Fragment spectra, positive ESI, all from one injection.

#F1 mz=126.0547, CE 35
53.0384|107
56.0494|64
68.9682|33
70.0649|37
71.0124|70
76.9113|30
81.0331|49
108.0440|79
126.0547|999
Peaks explained: 108.0440 C6H6NO+, 81.0331 C5H5O+, 71.0124 C3H3O2+, 70.0649 C4H8N+, 56.0494 C3H6N+, 53.0384 C4H5+. The ion is C6H8NO2+. (p = 1.00). Retention 4.2 min.

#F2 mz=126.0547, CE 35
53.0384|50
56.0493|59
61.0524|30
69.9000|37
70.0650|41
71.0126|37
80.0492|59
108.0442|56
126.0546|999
Main product ions: 108.0442 C6H6NO+, 80.0492 C5H6N+, 56.0493 C3H6N+, 53.0384 C4H5+. The ion is C6H8NO2+. (p = 1.00). Retention 4.2 min.

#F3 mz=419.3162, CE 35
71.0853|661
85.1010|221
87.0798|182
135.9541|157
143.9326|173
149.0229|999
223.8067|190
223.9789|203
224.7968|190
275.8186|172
Assigned ions: 149.0229 C8H5O3+, 85.1010 C6H13+, 71.0853 C5H11+. The ion is C26H43O4+. Likely class: Benzene and substituted derivatives. (p = 0.95). Retention 4.3 min.
Candidates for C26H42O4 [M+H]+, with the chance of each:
- Maxacalcitol, C=C1C(=CC=C2CCCC3(C)C2CCC3C(C)OCCC(C)(C)O)CC(O)CC1O (26%)
- Octyl decyl phthalate, CCCCCCCCCCOC(=O)c1ccccc1C(=O)OCCCCCCCC (3%)
- something else (71%)

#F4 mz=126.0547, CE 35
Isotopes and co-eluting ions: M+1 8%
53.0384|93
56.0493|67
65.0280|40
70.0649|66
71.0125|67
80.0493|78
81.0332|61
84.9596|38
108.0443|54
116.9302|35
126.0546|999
Fragment formulas: 80.0493 C5H6N+, 71.0125 C3H3O2+, 56.0493 C3H6N+, 53.0384 C4H5+. Ion C6H8NO2+, likely [M+H]+ of C6H7NO2; structure open. (p = 0.95). Retention 4.3 min.
Candidates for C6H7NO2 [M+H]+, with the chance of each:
- 2-methyl-4H-1,4-oxazepin-5-one, CC1=CNC(=O)C=CO1 (6%)
- Cc1c[nH]c(=O)cc1O (4%)
- 4-hydroxy-3-methyl-1H-pyridin-2-one, Cc1c(O)cc[nH]c1=O (3%)
- something else (87%)

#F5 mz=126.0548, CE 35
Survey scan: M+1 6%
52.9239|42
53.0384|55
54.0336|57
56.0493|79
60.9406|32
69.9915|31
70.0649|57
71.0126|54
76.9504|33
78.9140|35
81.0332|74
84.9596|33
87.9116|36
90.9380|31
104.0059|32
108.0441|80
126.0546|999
Peaks explained: 108.0441 C6H6NO+, 81.0332 C5H5O+, 56.0493 C3H6N+. The ion is C6H8NO2+. (p = 0.97). Retention 4.3 min.
Candidates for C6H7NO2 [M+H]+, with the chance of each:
- 4-Aminocatechol, Nc1ccc(O)c(O)c1 (11%)
- aminohydroquinone, Nc1cc(O)ccc1O (7%)
- 5,6-dihydro-4H-cyclopenta[d][1,3]oxazol-4-ol, OC1CCc2ocnc21 (4%)
- something else (78%)

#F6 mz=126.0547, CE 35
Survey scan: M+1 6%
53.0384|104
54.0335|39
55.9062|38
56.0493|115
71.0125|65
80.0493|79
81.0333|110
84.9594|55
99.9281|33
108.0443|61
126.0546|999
The ion is C6H8NO2+. (p = 1.00). Retention 4.4 min.

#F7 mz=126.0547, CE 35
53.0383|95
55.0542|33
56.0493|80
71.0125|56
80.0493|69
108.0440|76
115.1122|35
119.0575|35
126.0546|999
Main product ions: 108.0440 C6H6NO+, 56.0493 C3H6N+, 53.0383 C4H5+. The ion is C6H8NO2+. (p = 1.00). Retention 4.5 min.

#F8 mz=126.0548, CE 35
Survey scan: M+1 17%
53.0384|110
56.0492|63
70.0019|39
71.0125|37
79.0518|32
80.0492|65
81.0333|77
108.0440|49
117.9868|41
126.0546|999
Peaks explained: 108.0440 C6H6NO+, 81.0333 C5H5O+, 80.0492 C5H6N+, 71.0125 C3H3O2+, 56.0492 C3H6N+, 53.0384 C4H5+. Ion C6H8NO2+, likely [M+H]+ of C6H7NO2; structure open. (p = 0.93). Retention 4.5 min.
Candidates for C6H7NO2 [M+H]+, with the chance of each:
- 2-methyl-4H-1,4-oxazepin-5-one, CC1=CNC(=O)C=CO1 (6%)
- Cc1c[nH]c(=O)cc1O (4%)
- 4-hydroxy-3-methyl-1H-pyridin-2-one, Cc1c(O)cc[nH]c1=O (3%)
- something else (87%)

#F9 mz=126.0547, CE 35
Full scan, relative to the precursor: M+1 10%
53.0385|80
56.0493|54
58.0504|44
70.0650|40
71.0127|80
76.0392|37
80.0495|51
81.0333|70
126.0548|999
Main product ions: 81.0333 C5H5O+, 80.0495 C5H6N+, 71.0127 C3H3O2+, 70.0650 C4H8N+, 56.0493 C3H6N+, 53.0385 C4H5+. Ion C6H8NO2+, likely [M+H]+ of C6H7NO2; structure open. (p = 0.92). Retention 4.5 min.
Candidates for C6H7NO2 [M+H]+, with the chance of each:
- 2-methyl-4H-1,4-oxazepin-5-one, CC1=CNC(=O)C=CO1 (6%)
- Cc1c[nH]c(=O)cc1O (4%)
- 4-hydroxy-3-methyl-1H-pyridin-2-one, Cc1c(O)cc[nH]c1=O (3%)
- something else (87%)

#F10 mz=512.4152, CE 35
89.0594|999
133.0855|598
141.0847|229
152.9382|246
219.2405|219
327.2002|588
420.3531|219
Fragments: 327.2002 C14H31O8+, 133.0855 C6H13O3+, 89.0594 C4H9O2+. Ion C26H58NO8+, likely [M+NH4]+ of C26H54O8; structure open. Likely class: Organooxygen compounds. (p = 0.92). Retention 4.6 min.
Candidates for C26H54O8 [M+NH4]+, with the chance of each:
- Dodecylheptaglycol, CCCCCCCCCCCCOCCOCCOCCOCCOCCOCCOCCO (30%)
- CCCCCCCCCCC(C)OCCOCCOCCOCCOCCOCCOCCO (in silico) (5%)
- something else (65%)

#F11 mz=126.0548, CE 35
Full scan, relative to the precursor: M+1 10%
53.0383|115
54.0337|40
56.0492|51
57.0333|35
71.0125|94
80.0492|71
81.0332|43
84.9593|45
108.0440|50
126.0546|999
Assigned ions: 108.0440 C6H6NO+, 81.0332 C5H5O+, 80.0492 C5H6N+, 71.0125 C3H3O2+, 56.0492 C3H6N+, 53.0383 C4H5+. Ion C6H8NO2+, likely [M+H]+ of C6H7NO2; structure open. (p = 0.95). Retention 4.6 min.
Candidates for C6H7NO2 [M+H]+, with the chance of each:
- 2-methyl-4H-1,4-oxazepin-5-one, CC1=CNC(=O)C=CO1 (6%)
- Cc1occc(=O)c1N (in silico) (4%)
- Cc1c(N)occc1=O (in silico) (3%)
- something else (87%)

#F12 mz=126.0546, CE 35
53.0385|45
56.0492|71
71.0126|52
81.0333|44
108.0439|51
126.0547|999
Ion C6H8NO2+, likely [M+H]+ of C6H7NO2; structure open. (p = 0.94). Retention 4.7 min.

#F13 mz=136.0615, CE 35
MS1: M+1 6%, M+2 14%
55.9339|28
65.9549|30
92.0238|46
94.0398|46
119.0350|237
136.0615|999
Fragments: 119.0350 C5H3N4+, 94.0398 C4H4N3+, 92.0238 C4H2N3+. The ion is C5H6N5+. Likely class: Imidazopyrimidines. (p = 1.00). Retention 4.7 min.

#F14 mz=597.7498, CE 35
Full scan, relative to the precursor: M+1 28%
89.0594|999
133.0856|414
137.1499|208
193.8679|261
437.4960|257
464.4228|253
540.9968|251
No confident match or formula. Retention 4.7 min.

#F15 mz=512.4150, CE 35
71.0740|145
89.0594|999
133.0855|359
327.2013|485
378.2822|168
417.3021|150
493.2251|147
Assigned ions: 327.2013 C14H31O8+, 133.0855 C6H13O3+, 89.0594 C4H9O2+. Ion C26H58NO8+, likely [M+NH4]+ of C26H54O8; structure open. Likely class: Organooxygen compounds. (p = 0.92). Retention 4.7 min.
Candidates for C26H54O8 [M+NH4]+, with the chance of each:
- Dodecylheptaglycol, CCCCCCCCCCCCOCCOCCOCCOCCOCCOCCOCCO (30%)
- CCCCCCCCCCC(C)OCCOCCOCCOCCOCCOCCOCCO (in silico) (5%)
- something else (65%)

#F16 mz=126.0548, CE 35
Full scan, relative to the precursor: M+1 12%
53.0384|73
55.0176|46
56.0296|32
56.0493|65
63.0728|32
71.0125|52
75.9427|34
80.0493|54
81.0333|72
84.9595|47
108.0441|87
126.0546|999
Assigned ions: 108.0441 C6H6NO+, 53.0384 C4H5+. The ion is C6H8NO2+. (p = 1.00). Retention 4.7 min.

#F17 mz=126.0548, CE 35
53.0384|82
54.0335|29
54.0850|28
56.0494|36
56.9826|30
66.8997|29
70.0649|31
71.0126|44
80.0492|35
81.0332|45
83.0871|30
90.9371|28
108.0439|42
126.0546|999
Assigned ions: 81.0332 C5H5O+, 53.0384 C4H5+. Ion C6H8NO2+, likely [M+H]+ of C6H7NO2; structure open. (p = 0.92). Retention 4.7 min.
Candidates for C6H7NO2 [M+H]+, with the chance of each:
- 2-methyl-4H-1,4-oxazepin-5-one, CC1=CNC(=O)C=CO1 (6%)
- Cc1c[nH]c(=O)cc1O (4%)
- 4-hydroxy-3-methyl-1H-pyridin-2-one, Cc1c(O)cc[nH]c1=O (3%)
- something else (87%)

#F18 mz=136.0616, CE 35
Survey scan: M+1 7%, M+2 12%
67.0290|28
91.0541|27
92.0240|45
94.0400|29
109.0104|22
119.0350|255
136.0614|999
Assigned ions: 119.0350 C5H3N4+, 92.0240 C4H2N3+. The ion is C5H6N5+. Likely class: Imidazopyrimidines. (p = 1.00). Retention 4.8 min.

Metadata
Mass spectrometer: Obitrap ID-X Tribrid
This injection: method: HILIC, positive ESI, metabolomics; run type: blank
Title: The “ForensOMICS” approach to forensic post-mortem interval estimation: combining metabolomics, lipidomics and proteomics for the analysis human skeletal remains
